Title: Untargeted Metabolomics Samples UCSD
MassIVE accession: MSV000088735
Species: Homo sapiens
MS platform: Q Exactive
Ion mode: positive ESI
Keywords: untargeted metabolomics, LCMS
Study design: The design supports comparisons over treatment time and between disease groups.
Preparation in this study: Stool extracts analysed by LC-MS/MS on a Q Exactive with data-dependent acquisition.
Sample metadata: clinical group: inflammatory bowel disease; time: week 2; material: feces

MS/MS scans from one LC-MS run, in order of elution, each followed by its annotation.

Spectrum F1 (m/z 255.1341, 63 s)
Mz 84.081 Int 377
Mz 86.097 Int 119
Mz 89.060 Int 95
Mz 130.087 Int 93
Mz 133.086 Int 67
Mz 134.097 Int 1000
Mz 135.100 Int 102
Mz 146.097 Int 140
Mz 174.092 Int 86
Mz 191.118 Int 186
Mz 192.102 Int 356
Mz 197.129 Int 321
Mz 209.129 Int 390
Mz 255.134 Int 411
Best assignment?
The ion is C12H19N2O4+. Estimated probability 0.99.
Peaks: 84.081 = C5H10N+ | 86.097 = C5H12N+ | 89.060 = C4H9O2+ | 130.087 = C6H12NO2+ | 133.086 = C6H13O3+ | 134.097 = C9H12N+ | 146.097 = C10H12N+ | 174.092 = C11H12NO+ | 191.118 = C11H15N2O+ | 192.102 = C11H14NO2+ | 197.129 = C10H17N2O2+ | 209.129 = C11H17N2O2+ | 255.134 = C12H19N2O4+ (precursor)

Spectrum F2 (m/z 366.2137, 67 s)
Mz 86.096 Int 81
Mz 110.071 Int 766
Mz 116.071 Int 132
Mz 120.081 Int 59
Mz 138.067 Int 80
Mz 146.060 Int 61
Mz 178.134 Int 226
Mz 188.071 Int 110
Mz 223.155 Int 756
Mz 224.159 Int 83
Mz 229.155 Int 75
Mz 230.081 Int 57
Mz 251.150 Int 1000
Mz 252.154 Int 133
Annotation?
C17H28N5O4+; most likely C17H27N5O4 as [M+H]+. No structure assigned. Likely class: Carboxylic acids and derivatives. Estimated probability 0.97.
Possible structures for C17H27N5O4 [M+H]+ (probability): CC(C)CC(NC(=O)C(N)Cc1cnc[nH]1)C(=O)N1CCCC1C(=O)O 0.44 | CCC(C)C(NC(=O)C(N)Cc1cnc[nH]1)C(=O)N1CCCC1C(=O)O 0.16 | not listed 0.40
Peaks: 86.096 = C5H12N+ | 110.071 = C5H8N3+ | 116.071 = C5H10NO2+ | 120.081 = C8H10N+ | 138.067 = C6H8N3O+ | 146.060 = C9H8NO+ | 178.134 = C10H16N3+ | 188.071 = C11H10NO2+ | 223.155 = C11H19N4O+ | 229.155 = C11H21N2O3+ | 251.150 = C12H19N4O2+

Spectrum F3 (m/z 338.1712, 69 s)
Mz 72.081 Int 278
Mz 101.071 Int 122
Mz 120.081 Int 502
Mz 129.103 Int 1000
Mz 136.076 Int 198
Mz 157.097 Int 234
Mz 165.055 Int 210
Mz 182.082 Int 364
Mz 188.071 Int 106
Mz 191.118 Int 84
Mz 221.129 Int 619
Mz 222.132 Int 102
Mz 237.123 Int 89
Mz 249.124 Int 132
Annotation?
C16H24N3O5+; most likely C16H23N3O5 as [M+H]+. No structure assigned. Estimated probability 0.97.
Possible structures for C16H23N3O5 [M+H]+ (probability): Gly-Val-Tyr, CC(C)C(NC(=O)CN)C(=O)NC(Cc1ccc(O)cc1)C(=O)O 0.19 | Val-Gly-Tyr, CC(C)C(N)C(=O)NCC(=O)NC(Cc1ccc(O)cc1)C(=O)O 0.04 | not listed 0.77
Peaks: 72.081 = C4H10N+ | 101.071 = C4H9N2O+ | 120.081 = C8H10N+ | 129.103 = C6H13N2O+ | 136.076 = C8H10NO+ | 157.097 = C7H13N2O2+ | 165.055 = C9H9O3+ | 182.082 = C9H12NO3+ | 188.071 = C11H10NO2+ | 191.118 = C11H15N2O+ | 221.129 = C12H17N2O2+ | 237.123 = C12H17N2O3+ | 249.124 = C13H17N2O3+

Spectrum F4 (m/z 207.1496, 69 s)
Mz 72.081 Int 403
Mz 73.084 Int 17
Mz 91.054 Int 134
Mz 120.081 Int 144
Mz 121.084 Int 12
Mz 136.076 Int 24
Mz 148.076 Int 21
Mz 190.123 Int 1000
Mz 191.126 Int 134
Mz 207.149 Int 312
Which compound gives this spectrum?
C12H19N2O+; most likely C12H18N2O as [M+H]+. No structure assigned. Likely class: Benzene and substituted derivatives. Estimated probability 1.00.
Possible structures for C12H18N2O [M+H]+ (probability): N-(4-aminobutyl)-2-phenylacetamide, NCCCCNC(=O)Cc1ccccc1 (in silico) 0.22 | not listed 0.78
Peaks: 72.081 = C4H10N+ | 91.054 = C7H7+ | 120.081 = C8H10N+ | 190.123 = C12H16NO+ | 207.149 = C12H19N2O+ (precursor)

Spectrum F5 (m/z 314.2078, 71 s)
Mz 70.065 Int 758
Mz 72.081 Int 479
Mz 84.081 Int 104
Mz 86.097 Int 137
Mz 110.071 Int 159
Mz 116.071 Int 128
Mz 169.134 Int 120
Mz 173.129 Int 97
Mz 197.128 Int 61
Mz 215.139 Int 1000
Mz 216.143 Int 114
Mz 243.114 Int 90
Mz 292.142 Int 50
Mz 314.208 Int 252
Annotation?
C15H28N3O4+; most likely C15H27N3O4 as [M+H]+. No structure assigned. Estimated probability 0.97.
Possible structures for C15H27N3O4 [M+H]+ (probability): Val-Pro-Val, CC(C)C(N)C(=O)N1CCCC1C(=O)NC(C(=O)O)C(C)C 0.22 | Pro-Val-Val, CC(C)C(NC(=O)C(NC(=O)C1CCCN1)C(C)C)C(=O)O 0.08 | Val-Val-Pro, CC(C)C(N)C(=O)NC(C(=O)N1CCCC1C(=O)O)C(C)C 0.06 | not listed 0.64
Peaks: 70.065 = C4H8N+ | 72.081 = C4H10N+ | 84.081 = C5H10N+ | 86.097 = C5H12N+ | 110.071 = C5H8N3+ | 116.071 = C5H10NO2+ | 169.134 = C9H17N2O+ | 173.129 = C8H17N2O2+ | 197.128 = C10H17N2O2+ | 215.139 = C10H19N2O3+ | 314.208 = C15H28N3O4+ (precursor)

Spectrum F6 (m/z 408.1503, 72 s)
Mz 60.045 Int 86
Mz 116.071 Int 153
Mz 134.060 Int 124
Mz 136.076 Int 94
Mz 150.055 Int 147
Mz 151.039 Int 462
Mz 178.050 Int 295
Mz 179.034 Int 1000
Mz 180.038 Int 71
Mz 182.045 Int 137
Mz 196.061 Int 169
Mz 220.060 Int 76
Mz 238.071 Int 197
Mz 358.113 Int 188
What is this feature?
C16H26NO11+; most likely C16H25NO11 as [M+H]+. No structure assigned. Estimated probability 0.90.
Possible structures for C16H25NO11 [M+H]+ (probability): COC1(C(=O)O)CC(O)C(NC(C)=O)C(C(OC(C)=O)C(O)COC(C)=O)O1 (in silico) 0.07 | COC1(C(=O)O)CC(OC(C)=O)C(NC(C)=O)C(C(O)C(O)COC(C)=O)O1 0.03 | not listed 0.90
Peaks: 60.045 = C2H6NO+ | 116.071 = C5H10NO2+ | 134.060 = C8H8NO+ | 136.076 = C8H10NO+ | 150.055 = C8H8NO2+ | 151.039 = C8H7O3+ | 178.050 = C9H8NO3+ | 179.034 = C9H7O4+ | 182.045 = C8H8NO4+ | 196.061 = C9H10NO4+ | 220.060 = C11H10NO4+ | 358.113 = C15H20NO9+

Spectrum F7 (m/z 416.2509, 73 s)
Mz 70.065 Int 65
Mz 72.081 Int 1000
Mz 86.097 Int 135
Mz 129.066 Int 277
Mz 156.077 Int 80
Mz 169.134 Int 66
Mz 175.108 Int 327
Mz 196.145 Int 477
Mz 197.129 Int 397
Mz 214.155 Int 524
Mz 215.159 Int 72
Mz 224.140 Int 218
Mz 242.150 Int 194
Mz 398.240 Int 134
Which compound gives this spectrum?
C18H34N5O6+; most likely C18H33N5O6 as [M+H]+. No structure assigned. Estimated probability 0.98.
Peaks: 70.065 = C4H8N+ | 72.081 = C4H10N+ | 86.097 = C5H12N+ | 129.066 = C5H9N2O2+ | 156.077 = C6H10N3O2+ | 169.134 = C9H17N2O+ | 175.108 = C7H15N2O3+ | 196.145 = C10H18N3O+ | 197.129 = C10H17N2O2+ | 214.155 = C10H20N3O2+ | 224.140 = C11H18N3O2+ | 242.150 = C11H20N3O3+ | 398.240 = C18H32N5O5+

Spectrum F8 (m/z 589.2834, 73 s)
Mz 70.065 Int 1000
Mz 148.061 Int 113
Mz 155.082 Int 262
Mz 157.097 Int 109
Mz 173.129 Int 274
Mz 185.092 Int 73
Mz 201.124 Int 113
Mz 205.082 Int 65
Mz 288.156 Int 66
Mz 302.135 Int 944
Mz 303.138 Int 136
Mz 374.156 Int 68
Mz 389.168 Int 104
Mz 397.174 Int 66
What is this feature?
C24H41N6O11+; most likely C24H40N6O11 as [M+H]+. No structure assigned. Likely class: Polypeptides. Estimated probability 0.98.
Peaks: 70.065 = C4H8N+ | 148.061 = C5H10NO4+ | 155.082 = C7H11N2O2+ | 157.097 = C7H13N2O2+ | 173.129 = C8H17N2O2+ | 185.092 = C8H13N2O3+ | 201.124 = C9H17N2O3+ | 205.082 = C7H13N2O5+ | 288.156 = C12H22N3O5+ | 302.135 = C12H20N3O6+ | 374.156 = C15H24N3O8+ | 389.168 = C15H25N4O8+
